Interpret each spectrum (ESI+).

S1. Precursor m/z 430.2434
81.0698   7 "C6H9+" | 84.0807   6 "C5H10N+" | 99.0439   6 "C5H7O2+" | 102.0912   7 "C5H12NO+" | 115.0389   13 "C5H7O3+" | 123.1167   25 "C9H15+" | 159.0650   27 "C7H11O4+" | 176.0916   5 "C7H14NO4+" | 216.1227   100 "C10H18NO4+" | 217.1261   5 | 242.1382   4 "C12H20NO4+ loss of C9H16O4" | 430.2431   40 "C21H36NO8+ precursor".
Interpretation: Composition C21H36NO8+; not identified further. Class: Carboxylic acids and derivatives. (p = 0.99). RT 7.2 min.

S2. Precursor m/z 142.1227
55.0178   4 "C3H3O+ loss of C5H13N" | 55.0545   24 "C4H7+ loss of C4H9NO" | 57.0698   10 "C4H9+ loss of C4H7NO" | 69.0332   7 "C4H5O+ loss of C4H11N" | 81.0696   4 "C6H9+ loss of C2H7NO" | 83.0854   59 "C6H11+ loss of C2H5NO" | 86.0600   11 "C4H8NO+ loss of C4H8" | 97.1011   80 "C7H13+ loss of CH3NO" | 98.1049   3 | 100.0756   9 "C5H10NO+ loss of C3H6" | 100.1120   13 "C6H14N+ loss of C2H2O" | 107.0856   10 "C8H11+ loss of H2O + NH3" | 124.1118   4 "C8H14N+ loss of H2O" | 125.0960   59 "C8H13O+ loss of NH3" | 142.1225   100 "C8H16NO+ precursor".
Interpretation: Composition C8H16NO+; not identified further. (p = 1.00). RT 7.2 min.

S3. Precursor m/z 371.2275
89.0597   100 "C4H9O2+" | 133.0859   72 "C6H13O3+" | 177.1121   21 "C8H17O4+ loss of C8H18O5" | 371.2293   9 "C16H35O9+ precursor".
Interpretation: Composition C16H35O9+; not identified further. Class: Organooxygen compounds. (p = 0.99). RT 6.9 min.

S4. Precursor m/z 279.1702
84.9597   6 | 120.0807   100 "C8H10N+ loss of C7H13NO3" | 149.0230   6 "C8H5O3+ loss of C7H18N2" | 158.9276   6 | 232.9276   26 | 250.9381   13.
Interpretation: C15H23N2O3+; most likely C15H22N2O3 as [M+H]+. No structure assigned. Class: Carboxylic acids and derivatives. (p = 0.97). RT 7.2 min.
Structure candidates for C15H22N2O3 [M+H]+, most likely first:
H-Phe-Leu-OH, CC(C)CC(NC(=O)C(N)Cc1ccccc1)C(=O)O 0.11
Phenylalanylisoleucine, CCC(C)C(NC(=O)C(N)Cc1ccccc1)C(=O)O 0.07
other 0.82

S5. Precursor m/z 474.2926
74.0598   8 "C3H8NO+" | 86.0963   100 "C5H12N+" | 131.1180   44 "C6H15N2O+" | 132.1020   9 "C6H14NO2+" | 208.0973   7 "C11H14NO3+" | 214.1551   5 "C10H20N3O2+" | 215.1385   10 "C10H19N2O3+" | 225.1235   22 "C11H17N2O3+" | 233.1492   18 "C10H21N2O4+" | 242.1495   72 "C11H20N3O3+" | 325.1849   7 | 326.1707   8 "C15H24N3O5+ loss of C6H16N2O2" | 343.1971   20 "C15H27N4O5+ loss of C6H13NO2" | 439.2499   11 | 456.2840   14.
Interpretation: C21H40N5O7+; most likely C21H39N5O7 as [M+H]+. No structure assigned. (p = 0.99). RT 6.9 min.

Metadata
Organism: Mus musculus
Acquired on: Q Exactive HF
Sample metadata: material: pancreatic islets
Title: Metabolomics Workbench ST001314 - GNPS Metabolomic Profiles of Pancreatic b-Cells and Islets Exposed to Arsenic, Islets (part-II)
